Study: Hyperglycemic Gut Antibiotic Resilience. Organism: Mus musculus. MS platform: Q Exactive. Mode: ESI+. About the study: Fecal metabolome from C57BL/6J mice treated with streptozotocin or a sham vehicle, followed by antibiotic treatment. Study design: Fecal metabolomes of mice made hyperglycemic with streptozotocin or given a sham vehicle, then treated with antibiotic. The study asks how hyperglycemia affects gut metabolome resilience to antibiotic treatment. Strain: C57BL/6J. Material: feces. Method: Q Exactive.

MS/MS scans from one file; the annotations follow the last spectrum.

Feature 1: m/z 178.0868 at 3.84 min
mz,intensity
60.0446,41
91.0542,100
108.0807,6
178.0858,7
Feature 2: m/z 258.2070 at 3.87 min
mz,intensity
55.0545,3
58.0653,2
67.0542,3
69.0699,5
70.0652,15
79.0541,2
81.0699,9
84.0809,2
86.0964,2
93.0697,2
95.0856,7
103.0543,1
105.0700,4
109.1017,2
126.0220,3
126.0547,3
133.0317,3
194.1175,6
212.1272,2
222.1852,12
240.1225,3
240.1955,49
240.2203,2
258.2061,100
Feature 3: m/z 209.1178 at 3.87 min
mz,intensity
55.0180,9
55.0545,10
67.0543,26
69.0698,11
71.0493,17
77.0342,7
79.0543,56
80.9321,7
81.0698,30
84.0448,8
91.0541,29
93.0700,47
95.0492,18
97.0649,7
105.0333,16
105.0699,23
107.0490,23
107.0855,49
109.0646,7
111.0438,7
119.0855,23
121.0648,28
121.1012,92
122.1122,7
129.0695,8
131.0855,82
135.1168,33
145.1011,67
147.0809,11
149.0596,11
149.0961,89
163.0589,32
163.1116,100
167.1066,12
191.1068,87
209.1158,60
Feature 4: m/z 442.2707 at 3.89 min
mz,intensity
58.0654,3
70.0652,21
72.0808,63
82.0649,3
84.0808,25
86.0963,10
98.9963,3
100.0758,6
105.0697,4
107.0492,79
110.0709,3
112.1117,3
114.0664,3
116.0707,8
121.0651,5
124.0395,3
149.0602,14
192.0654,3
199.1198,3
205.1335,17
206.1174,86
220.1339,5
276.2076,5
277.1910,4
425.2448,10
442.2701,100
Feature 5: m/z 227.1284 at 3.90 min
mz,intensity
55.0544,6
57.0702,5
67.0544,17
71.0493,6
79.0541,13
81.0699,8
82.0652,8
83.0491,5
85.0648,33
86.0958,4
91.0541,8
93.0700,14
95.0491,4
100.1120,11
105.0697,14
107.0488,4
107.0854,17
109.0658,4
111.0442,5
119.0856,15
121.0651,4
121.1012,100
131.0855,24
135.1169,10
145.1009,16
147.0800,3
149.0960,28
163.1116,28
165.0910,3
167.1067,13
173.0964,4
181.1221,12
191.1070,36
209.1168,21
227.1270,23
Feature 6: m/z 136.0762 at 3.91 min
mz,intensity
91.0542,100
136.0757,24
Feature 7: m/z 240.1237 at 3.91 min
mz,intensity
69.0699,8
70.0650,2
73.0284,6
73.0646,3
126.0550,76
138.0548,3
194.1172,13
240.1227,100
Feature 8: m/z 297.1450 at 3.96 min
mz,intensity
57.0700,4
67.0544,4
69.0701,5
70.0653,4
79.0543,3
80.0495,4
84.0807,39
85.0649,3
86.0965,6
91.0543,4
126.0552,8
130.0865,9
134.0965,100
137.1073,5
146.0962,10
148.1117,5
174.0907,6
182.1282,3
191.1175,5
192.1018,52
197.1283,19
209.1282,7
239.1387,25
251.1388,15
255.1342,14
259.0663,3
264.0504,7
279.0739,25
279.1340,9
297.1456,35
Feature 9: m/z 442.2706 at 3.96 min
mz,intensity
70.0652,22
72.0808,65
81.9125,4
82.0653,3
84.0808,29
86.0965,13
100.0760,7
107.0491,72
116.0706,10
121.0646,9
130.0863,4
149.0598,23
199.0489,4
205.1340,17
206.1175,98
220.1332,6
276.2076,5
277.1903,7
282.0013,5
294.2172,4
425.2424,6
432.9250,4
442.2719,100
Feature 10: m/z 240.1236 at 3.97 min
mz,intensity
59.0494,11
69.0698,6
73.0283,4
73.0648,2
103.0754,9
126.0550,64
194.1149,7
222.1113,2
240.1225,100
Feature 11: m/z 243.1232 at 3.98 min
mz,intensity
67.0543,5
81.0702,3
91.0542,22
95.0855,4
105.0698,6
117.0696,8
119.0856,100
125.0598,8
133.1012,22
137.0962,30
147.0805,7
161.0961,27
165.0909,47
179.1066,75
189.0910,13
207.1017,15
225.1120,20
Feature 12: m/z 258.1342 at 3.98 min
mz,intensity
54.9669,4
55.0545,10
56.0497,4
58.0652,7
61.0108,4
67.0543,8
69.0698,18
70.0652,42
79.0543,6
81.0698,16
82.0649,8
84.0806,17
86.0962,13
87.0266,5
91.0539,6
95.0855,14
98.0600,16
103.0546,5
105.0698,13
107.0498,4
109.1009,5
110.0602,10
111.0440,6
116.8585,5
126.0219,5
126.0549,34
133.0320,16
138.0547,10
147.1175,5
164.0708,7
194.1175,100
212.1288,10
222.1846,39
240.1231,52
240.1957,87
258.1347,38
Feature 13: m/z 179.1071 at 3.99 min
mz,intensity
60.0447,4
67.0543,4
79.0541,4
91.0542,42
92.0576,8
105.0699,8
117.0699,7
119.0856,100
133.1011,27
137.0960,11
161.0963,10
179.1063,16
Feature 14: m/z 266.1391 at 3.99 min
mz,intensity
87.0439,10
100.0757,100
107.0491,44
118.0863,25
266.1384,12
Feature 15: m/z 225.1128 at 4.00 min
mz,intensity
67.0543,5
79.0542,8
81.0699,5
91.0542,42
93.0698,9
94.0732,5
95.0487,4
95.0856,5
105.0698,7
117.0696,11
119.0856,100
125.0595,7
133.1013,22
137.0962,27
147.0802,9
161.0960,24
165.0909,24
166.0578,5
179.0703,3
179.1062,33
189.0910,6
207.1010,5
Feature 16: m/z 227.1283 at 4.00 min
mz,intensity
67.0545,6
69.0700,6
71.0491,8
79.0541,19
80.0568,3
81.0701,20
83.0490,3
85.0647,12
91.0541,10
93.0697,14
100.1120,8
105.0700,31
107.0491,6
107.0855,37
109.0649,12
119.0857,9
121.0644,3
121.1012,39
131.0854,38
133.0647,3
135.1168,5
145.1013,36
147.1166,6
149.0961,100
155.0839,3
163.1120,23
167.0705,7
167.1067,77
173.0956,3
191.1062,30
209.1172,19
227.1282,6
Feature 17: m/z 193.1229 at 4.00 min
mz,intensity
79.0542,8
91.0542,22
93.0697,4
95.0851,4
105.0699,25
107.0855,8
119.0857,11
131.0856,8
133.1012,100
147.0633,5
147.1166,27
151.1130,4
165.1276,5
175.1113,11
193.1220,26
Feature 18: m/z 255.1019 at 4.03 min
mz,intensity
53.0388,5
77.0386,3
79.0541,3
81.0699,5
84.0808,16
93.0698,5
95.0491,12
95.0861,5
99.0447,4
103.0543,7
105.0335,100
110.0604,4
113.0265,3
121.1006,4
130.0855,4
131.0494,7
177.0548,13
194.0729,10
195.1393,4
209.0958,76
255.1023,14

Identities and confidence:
1 (178.0868): Composition C10H12NO2+; not identified further. Likely class: Benzene and substituted derivatives.
2 (258.2070): C14H28NO3+; most likely C14H27NO3 as [M+H]+. No structure assigned.
Ranked candidates for C14H27NO3 [M+H]+: 0.46 CC1NC(CCCCCCCC(=O)O)CCC1O; 0.54 other
3 (209.1178): Composition C12H17O3+; not identified further.
4 (442.2707): C25H36N3O4+; most likely C25H35N3O4 as [M+H]+. No structure assigned.
Ranked candidates for C25H35N3O4 [M+H]+: 0.17 NCCCCN(CCCNC(=O)CCc1ccc(O)cc1)C(=O)CCc1ccc(O)cc1 (in silico); 0.03 O=C(CCc1ccc(O)cc1)NCCCCNCCCNC(=O)CCc1ccc(O)cc1 (in silico); 0.80 other
5 (227.1284): Composition C12H19O4+; not identified further.
Ranked candidates for C12H18O4 [M+H]+: 0.14 12-hydroxyjasmonic acid, O=C(O)CC1CCC(=O)C1CC=CCCO; 0.14 5-[4-(5-oxooxolan-2-yl)butyl]oxolan-2-one, O=C1CCC(CCCCC2CCC(=O)O2)O1; 0.72 other
6 (136.0762): Composition C8H10NO+; not identified further. Likely class: Benzene and substituted derivatives.
7 (240.1237): Composition C12H18NO4+; not identified further. Likely class: Carboxylic acids and derivatives.
8 (297.1450): C14H21N2O5+; most likely C14H20N2O5 as [M+H]+. No structure assigned. Likely class: Carboxylic acids and derivatives.
9 (442.2706): C25H36N3O4+; most likely C25H35N3O4 as [M+H]+. No structure assigned. Likely class: Phenols.
Ranked candidates for C25H35N3O4 [M+H]+: 0.17 NCCCCN(CCCNC(=O)CCc1ccc(O)cc1)C(=O)CCc1ccc(O)cc1 (in silico); 0.03 O=C(CCc1ccc(O)cc1)NCCCCNCCCNC(=O)CCc1ccc(O)cc1 (in silico); 0.80 other
10 (240.1236): Composition C12H18NO4+; not identified further. Likely class: Carboxylic acids and derivatives.
11 (243.1232): Composition C12H19O5+; not identified further.
12 (258.1342): Composition C12H20NO5+; not identified further. This ion alone may not settle the call.
13 (179.1071): Composition C11H15O2+; not identified further.
14 (266.1391): Composition C14H20NO4+; not identified further.
15 (225.1128): Composition C12H17O4+; not identified further.
16 (227.1283): C12H19O4+; most likely C12H18O4 as [M+H]+. No structure assigned.
17 (193.1229): Composition C12H17O2+; not identified further.
18 (255.1019): C16H14O3, seen as [M+H]+. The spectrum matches Ketoprofen, CC(C(=O)O)c1cccc(C(=O)c2ccccc2)c1 (MSI level 2).
